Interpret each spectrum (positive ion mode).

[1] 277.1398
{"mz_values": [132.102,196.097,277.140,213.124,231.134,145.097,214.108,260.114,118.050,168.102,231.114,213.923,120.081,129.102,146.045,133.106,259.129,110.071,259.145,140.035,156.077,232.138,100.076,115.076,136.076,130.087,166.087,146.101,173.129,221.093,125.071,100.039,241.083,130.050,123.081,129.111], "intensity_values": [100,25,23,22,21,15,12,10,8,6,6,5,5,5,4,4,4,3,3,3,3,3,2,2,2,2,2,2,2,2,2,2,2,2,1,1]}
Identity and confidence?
C11H21N2O6+; most likely C11H20N2O6 as [M+H]+. No structure assigned. Class: Carboxylic acids and derivatives. Eluted at 0.9 min.
Peaks: 118.050: C4H8NO3+ | 132.102: C6H14NO2+ | 145.097: C6H13N2O2+ | 146.045: C5H8NO4+ | 168.102: C9H14NO2+ | 196.097: C10H14NO3+ | 213.124: C10H17N2O3+ | 214.108: C10H16NO4+ | 231.134: C10H19N2O4+ | 260.114: C11H18NO6+ | 277.140: C11H21N2O6+ (precursor)

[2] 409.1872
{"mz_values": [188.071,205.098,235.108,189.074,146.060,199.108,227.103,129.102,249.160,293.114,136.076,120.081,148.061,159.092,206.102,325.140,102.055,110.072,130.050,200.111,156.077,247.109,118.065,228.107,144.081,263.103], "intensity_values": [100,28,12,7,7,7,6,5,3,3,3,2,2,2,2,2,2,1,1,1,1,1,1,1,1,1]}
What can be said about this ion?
The ion is C22H25N4O4+. Class: Carboxylic acids and derivatives. Eluted at 0.9 min.
Peaks: 146.060: C9H8NO+ | 188.071: C11H10NO2+ | 199.108: C9H15N2O3+ | 205.098: C11H13N2O2+ | 227.103: C10H15N2O4+ | 235.108: C12H15N2O3+

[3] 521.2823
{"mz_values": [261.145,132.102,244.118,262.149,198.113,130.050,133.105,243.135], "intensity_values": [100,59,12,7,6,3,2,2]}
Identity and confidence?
The ion is C22H41N4O10+. Class: Carboxylic acids and derivatives. Eluted at 1.1 min.
Peaks: 132.102: C6H14NO2+ | 198.113: C10H16NO3+ | 244.118: C11H18NO5+ | 261.145: C11H21N2O5+

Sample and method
Source: Mycolicibacterium sp. BK634
Acquired on: Q Exactive
Run details: medium: R2A; extract: methanol-water (1:1); strain: Mycolicibacterium sp. BK634; method: C18 reverse phase, positive mode, Q Exactive; material: culture supernatant
Dataset: Populus trees 153 microbial isolates
Keywords: Populus tree, Plant-microbiome
